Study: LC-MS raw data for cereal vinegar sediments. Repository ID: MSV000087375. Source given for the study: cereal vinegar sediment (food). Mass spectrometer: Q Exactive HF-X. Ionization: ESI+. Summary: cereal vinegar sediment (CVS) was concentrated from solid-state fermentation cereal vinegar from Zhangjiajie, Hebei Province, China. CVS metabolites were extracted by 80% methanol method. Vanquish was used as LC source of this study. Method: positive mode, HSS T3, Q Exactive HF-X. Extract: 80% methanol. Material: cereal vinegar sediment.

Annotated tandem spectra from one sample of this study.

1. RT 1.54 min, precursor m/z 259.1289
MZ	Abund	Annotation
259.129	100.0	C11H19N2O5+ precursor
242.066	7.5
241.119	13.8	C11H17N2O4+ (loss of H2O)
223.108	43.6	C11H15N2O3+ (loss of 2 H2O)
214.107	6.2
214.072	11.4	C9H12NO5+ (loss of C2H7N)
213.124	26.5	C10H17N2O3+ (loss of CH2O2)
212.056	38.0
211.108	9.9	C10H15N2O3+ (loss of CH4O2)
200.056	12.3	C8H10NO5+ (loss of C3H9N)
196.096	4.6
196.061	8.2	C9H10NO4+ (loss of C2H9NO)
195.113	6.4	C10H15N2O2+ (loss of CH2O2 + H2O)
194.045	40.8
182.045	4.5	C8H8NO4+ (loss of C3H11NO)
178.087	25.7	C10H12NO2+ (loss of CH7NO3)
170.045	4.2	C7H8NO4+ (loss of C4H11NO)
166.050	22.4	C8H8NO3+ (loss of C3H11NO2)
165.103	8.0	C9H13N2O+ (loss of C2H6O4)
154.050	11.8	C7H8NO3+
152.035	5.3
143.058	41.1
127.040	6.1	C6H7O3+
122.061	5.0	C7H8NO+
115.087	44.1	C5H11N2O+
112.040	11.0	C5H6NO2+
105.111	27.6
104.108	20.0	C5H14NO+
99.092	4.0	C5H11N2+
99.045	4.2	C5H7O2+
97.029	59.0	C5H5O2+
96.045	8.1	C5H6NO+
88.040	5.7	C3H6NO2+
81.034	5.6	C5H5O+
70.066	11.6	C4H8N+
69.034	4.7	C4H5O+
ID: Ion formula C11H19N2O5+; adduct and structure open.

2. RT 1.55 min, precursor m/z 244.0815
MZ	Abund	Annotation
244.085	5.0	C10H14NO6+ precursor
185.093	6.9
180.066	100.0	C9H10NO3+ (loss of CH2O2 + H2O)
152.035	35.4	C7H6NO3+ (loss of C3H8O3)
150.055	6.5	C8H8NO2+ (loss of C2H6O4)
149.027	13.3
136.076	19.4	C8H10NO+
134.061	16.1	C8H8NO+
131.017	7.9
108.045	4.4	C6H6NO+
107.050	4.1	C7H7O+
105.038	5.3
96.045	5.2	C5H6NO+
81.034	5.9	C5H5O+
ID: Ion C10H14NO6+, likely [M+H]+ of C10H13NO6; structure open. Class: Carboxylic acids and derivatives.

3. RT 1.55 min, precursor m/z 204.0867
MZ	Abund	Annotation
186.074	20.7
168.066	20.2	C8H10NO3+ (loss of 2 H2O)
158.082	100.0	C7H12NO3+ (loss of CH2O2)
144.066	40.8	C6H10NO3+ (loss of C2H4O2)
140.071	5.5	C7H10NO2+ (loss of CH2O2 + H2O)
138.055	86.0	C7H8NO2+ (loss of CH6O3)
130.050	5.8	C5H8NO3+ (loss of C3H6O2)
128.071	41.8	C6H10NO2+ (loss of C2H4O3)
127.040	8.1	C6H7O3+ (loss of C2H7NO2)
126.056	54.7	C6H8NO2+ (loss of C2H6O3)
114.056	12.3	C5H8NO2+ (loss of C3H6O3)
98.061	9.4	C5H8NO+
97.029	9.2	C5H5O2+
96.045	14.1	C5H6NO+
85.029	6.2	C4H5O2+
84.045	19.8	C4H6NO+
81.034	4.0	C5H5O+
71.069	6.2
70.066	8.1	C4H8N+
60.056	19.4
60.045	12.4	C2H6NO+
ID: Ion formula C8H14NO5+; adduct and structure open.

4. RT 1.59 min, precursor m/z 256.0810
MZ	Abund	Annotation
256.082	100.0	C11H14NO6+ precursor
239.102	2.2
238.931	2.8
238.122	1.6
238.116	1.6
238.072	14.8	C11H12NO5+ (loss of H2O)
228.104	3.8
220.061	7.9	C11H10NO4+ (loss of 2 H2O)
210.114	2.1
210.091	2.5
210.075	2.4
208.061	2.1	C10H10NO4+ (loss of CH4O2)
202.049	2.6
192.065	3.8
190.050	3.5	C10H8NO3+ (loss of CH6O3)
182.097	5.0
182.045	3.4	C8H8NO4+ (loss of C3H6O2)
178.050	6.5	C9H8NO3+ (loss of C2H6O3)
174.054	2.2
166.050	3.1	C8H8NO3+ (loss of C3H6O3)
162.055	1.7	C9H8NO2+ (loss of C2H6O4)
156.077	2.1
150.055	1.6	C8H8NO2+
138.055	3.0	C7H8NO2+
136.040	2.9	C7H6NO2+
124.040	15.1	C6H6NO2+
112.051	7.8
110.071	1.9
97.029	5.6	C5H5O2+
87.045	4.3	C4H7O2+
85.029	3.1	C4H5O2+
84.081	2.9	C5H10N+
81.034	1.9	C5H5O+
70.066	4.3	C4H8N+
69.034	2.6	C4H5O+
57.034	2.0	C3H5O+
ID: Ion formula probably C11H14NO6+.

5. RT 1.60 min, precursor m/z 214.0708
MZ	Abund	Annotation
214.071	100.0	C9H12NO5+ precursor
196.097	3.5
196.061	5.0	C9H10NO4+ (loss of H2O)
186.077	9.7	C8H12NO4+ (loss of CO)
168.066	73.6	C8H10NO3+ (loss of CH2O2)
166.087	4.2
124.076	4.1	C7H10NO+ (loss of C2H2O4)
ID: Ion formula C9H12NO5+; adduct and structure open.

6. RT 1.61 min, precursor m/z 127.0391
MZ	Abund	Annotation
127.040	100.0	C6H7O3+ precursor
109.029	43.4	C6H5O2+ (loss of H2O)
100.076	20.4
99.045	4.8	C5H7O2+ (loss of CO)
82.066	7.3
81.046	10.9
81.034	15.6	C5H5O+ (loss of CH2O2)
71.050	9.6	C4H7O+ (loss of C2O2)
70.066	3.1
69.034	4.9	C4H5O+ (loss of C2H2O2)
55.019	4.5	C3H3O+ (loss of C3H4O2)
53.039	5.6	C4H5+ (loss of C2H2O3)
ID: Ion formula C6H7O3+; adduct and structure open.

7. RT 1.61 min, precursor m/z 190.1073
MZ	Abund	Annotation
190.108	100.0	C8H16NO4+ precursor
172.098	1.7	C8H14NO3+ (loss of H2O)
144.102	2.8	C7H14NO2+ (loss of CH2O2)
144.066	2.1	C6H10NO3+ (loss of C2H6O)
131.034	12.2	C5H7O4+ (loss of C3H9N)
85.029	10.9	C4H5O2+
60.082	37.7	C3H10N+
ID: Ion formula C8H16NO4+; adduct and structure open.

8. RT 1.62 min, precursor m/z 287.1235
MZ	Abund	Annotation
287.125	98.2	C12H19N2O6+ precursor
270.098	31.3	C12H16NO6+ (loss of NH3)
269.114	8.7	C12H17N2O5+ (loss of H2O)
260.113	17.7	C11H18NO6+ (loss of HCN)
242.102	11.0	C11H16NO5+ (loss of CH3NO)
241.119	5.7	C11H17N2O4+ (loss of CH2O2)
240.086	6.0
239.103	26.1	C11H15N2O4+ (loss of CH4O2)
198.076	4.9	C9H12NO4+ (loss of C3H7NO2)
197.092	26.0	C9H13N2O3+ (loss of C3H6O3)
193.098	4.5	C10H13N2O2+ (loss of C2H6O4)
186.076	100.0	C8H12NO4+
172.072	6.1
170.082	11.6	C8H12NO3+
168.066	11.4	C8H10NO3+
156.066	10.0	C7H10NO3+
154.087	10.6	C8H12NO2+
152.071	5.3	C8H10NO2+
149.027	5.2
144.066	9.2	C6H10NO3+
128.071	5.3	C6H10NO2+
126.055	34.0	C6H8NO2+
122.060	15.0	C7H8NO+
116.071	4.3	C5H10NO2+
114.055	5.2	C5H8NO2+
108.045	12.4	C6H6NO+
99.045	6.3	C5H7O2+
97.029	4.5	C5H5O2+
81.034	5.8	C5H5O+
ID: Ion formula C12H19N2O6+; adduct and structure open. Class: Carboxylic acids and derivatives.

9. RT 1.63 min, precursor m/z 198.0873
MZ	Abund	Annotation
198.089	51.5	C8H12N3O3+ precursor
180.078	17.8	C8H10N3O2+ (loss of H2O)
156.077	77.3	C6H10N3O2+ (loss of C2H2O)
152.082	84.1	C7H10N3O+ (loss of CH2O2)
112.051	6.0
110.072	100.0	C5H8N3+ histidine immonium
ID: [M+H]+ of N-Acetylhistidine (C8H11N3O3); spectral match. CC(=O)NC(Cc1cnc[nH]1)C(=O)O. Compound class: Organic acids and derivatives > Carboxylic acids and derivatives.

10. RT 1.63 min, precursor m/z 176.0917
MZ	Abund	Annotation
176.092	97.8	C7H14NO4+ precursor
158.082	17.2	C7H12NO3+ (loss of H2O)
140.071	22.0	C7H10NO2+ (loss of 2 H2O)
130.087	17.6	C6H12NO2+ (loss of CH2O2)
117.055	100.0	C5H9O3+ (loss of C2H5NO)
116.071	43.5	C5H10NO2+ (loss of C2H4O2)
112.076	5.2	C6H10NO+ (loss of CH2O2 + H2O)
98.061	26.6	C5H8NO+ (loss of C2H6O3)
90.056	11.1	C3H8NO2+ (loss of C4H6O2)
87.045	29.4	C4H7O2+ (loss of C3H7NO2)
73.029	4.1	C3H5O2+
ID: Ion formula C7H14NO4+; adduct and structure open. Class: Carboxylic acids and derivatives.

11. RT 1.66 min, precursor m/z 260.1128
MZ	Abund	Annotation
260.113	99.5	C11H18NO6+ precursor
242.103	100.0	C11H16NO5+ (loss of H2O)
232.119	27.4	C10H18NO5+ (loss of CO)
214.108	21.0	C10H16NO4+ (loss of CH2O2)
196.097	4.5	C10H14NO3+ (loss of CH2O2 + H2O)
128.071	40.4	C6H10NO2+
116.071	23.8	C5H10NO2+
70.066	8.9	C4H8N+
ID: Ion formula C11H18NO6+; adduct and structure open. Class: Carboxylic acids and derivatives.

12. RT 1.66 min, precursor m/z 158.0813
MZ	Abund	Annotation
158.081	100.0	C7H12NO3+ precursor
140.035	4.0
130.087	8.5	C6H12NO2+ (loss of CO)
112.076	93.8	C6H10NO+ (loss of CH2O2)
86.061	4.6	C4H8NO+ (loss of C3H4O2)
84.082	23.4	C5H10N+ (loss of C2H2O3)
ID: Ion formula C7H12NO3+; adduct and structure open.

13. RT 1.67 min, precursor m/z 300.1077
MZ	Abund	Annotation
300.109	100.0	C13H18NO7+ precursor
282.098	33.8	C13H16NO6+ (loss of H2O)
268.082	15.4	C12H14NO6+ (loss of CH4O)
254.115	6.5
252.107	4.7
250.071	2.9	C12H12NO5+ (loss of CH6O2)
184.074	61.8	C9H12O4+•
138.056	3.6	C7H8NO2+
133.050	4.2	C5H9O4+
127.039	4.1	C6H7O3+
124.040	16.3	C6H6NO2+
115.040	5.0	C5H7O3+
110.072	3.2
104.108	22.9	C5H14NO+
97.029	9.5	C5H5O2+
86.097	4.2	C5H12N+
84.082	2.6	C5H10N+
73.029	3.5	C3H5O2+
70.066	8.8	C4H8N+
ID: Ion C13H18NO7+; neutral C13H17NO7, RDBE 6; structure open.

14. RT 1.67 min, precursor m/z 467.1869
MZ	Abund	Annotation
305.135	100.0	C12H21N2O7+
287.125	16.3	C12H19N2O6+
269.114	7.1	C12H17N2O5+
251.103	4.9	C12H15N2O4+
227.103	12.7	C10H15N2O4+
85.029	10.7	C4H5O2+
ID: Ion formula C18H31N2O12+; adduct and structure open.

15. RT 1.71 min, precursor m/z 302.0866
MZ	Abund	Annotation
302.088	100.0	C12H16NO8+ precursor
284.151	5.2
284.116	7.9
284.077	7.3	C12H14NO7+ (loss of H2O)
256.130	5.6
205.083	4.8
155.082	9.2
154.050	3.3	C7H8NO3+
140.071	8.7	C7H10NO2+
140.035	73.8	C6H6NO3+
128.071	29.1	C6H10NO2+
127.087	3.5
127.040	7.0	C6H7O3+
126.055	9.0	C6H8NO2+
122.024	4.1	C6H4NO2+
108.045	3.7	C6H6NO+
97.029	4.4	C5H5O2+
85.029	13.1	C4H5O2+
70.066	68.4	C4H8N+
ID: Ion formula C12H16NO8+; adduct and structure open.

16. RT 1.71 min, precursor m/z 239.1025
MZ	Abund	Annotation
239.102	100.0	C11H15N2O4+ precursor
222.076	8.3	C11H12NO4+ (loss of NH3)
221.093	10.5	C11H13N2O3+ (loss of H2O)
209.092	1.7	C10H13N2O3+ (loss of CH2O)
203.082	7.8	C11H11N2O2+ (loss of 2 H2O)
195.112	1.1
194.081	5.8	C10H12NO3+ (loss of CH3NO)
193.098	3.1	C10H13N2O2+ (loss of CH2O2)
193.065	1.3
191.082	3.6	C10H11N2O2+ (loss of CH4O2)
180.065	1.1
179.119	2.2
179.082	1.5	C9H11N2O2+ (loss of C2H4O2)
176.071	5.2	C10H10NO2+ (loss of CH5NO2)
175.087	1.5	C10H11N2O+ (loss of CH2O2 + H2O)
168.066	1.8	C8H10NO3+ (loss of C3H5NO)
161.072	5.7	C9H9N2O+ (loss of C2H6O3)
148.063	2.0	C8H8N2O+•
144.066	11.3	C6H10NO3+ (loss of C5H5NO)
130.087	2.0	C6H12NO2+
124.040	1.0	C6H6NO2+
122.061	7.5	C7H8NO+
116.071	2.6	C5H10NO2+
114.055	1.1	C5H8NO2+
110.072	1.9
110.061	1.4	C6H8NO+
109.029	1.2	C6H5O2+
108.045	2.4	C6H6NO+
98.061	2.3	C5H8NO+
97.029	1.7	C5H5O2+
96.045	2.8	C5H6NO+
89.060	1.4	C4H9O2+
84.082	3.2	C5H10N+
84.045	1.2	C4H6NO+
81.034	1.5	C5H5O+
70.066	5.6	C4H8N+
ID: Ion formula C11H15N2O4+; adduct and structure open. Class: Carboxylic acids and derivatives.

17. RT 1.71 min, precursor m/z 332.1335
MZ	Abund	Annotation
332.135	53.4	C14H22NO8+ precursor
314.123	21.8
296.112	5.5
286.140	4.1
286.094	4.2	C12H16NO7+ (loss of C2H6O)
267.134	13.5
235.093	6.3
200.092	8.4	C9H14NO4+
199.108	4.5
182.082	4.8	C9H12NO3+
175.120	5.9
170.082	100.0	C8H12NO3+
158.081	4.3	C7H12NO3+
157.098	4.3
152.071	40.4	C8H10NO2+
134.060	4.0	C8H8NO+
128.071	12.8	C6H10NO2+
126.092	8.1	C7H12NO+
111.045	5.2	C6H7O2+
84.082	9.5	C5H10N+
70.066	36.5	C4H8N+
ID: Ion formula C14H22NO8+; adduct and structure open.

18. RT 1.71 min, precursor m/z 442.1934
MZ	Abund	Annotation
424.186	5.4
424.146	6.0
378.178	4.1	C16H28NO9+ (loss of CH2O2 + H2O)
336.129	4.0	C13H22NO9+
267.102	4.7
262.129	65.9	C11H20NO6+
244.119	47.2	C11H18NO5+
234.134	7.0	C10H20NO5+
216.124	18.1	C10H18NO4+
196.097	8.3	C10H14NO3+
156.077	10.3
145.050	5.7	C6H9O4+
130.087	24.8	C6H12NO2+
127.040	7.1	C6H7O3+
118.087	100.0	C5H12NO2+
110.072	9.3
97.029	5.5	C5H5O2+
85.029	9.3	C4H5O2+
84.081	4.5	C5H10N+
72.082	53.2	C4H10N+
ID: Ion C17H32NO12+, likely [M+H]+ of C17H31NO12; structure open.
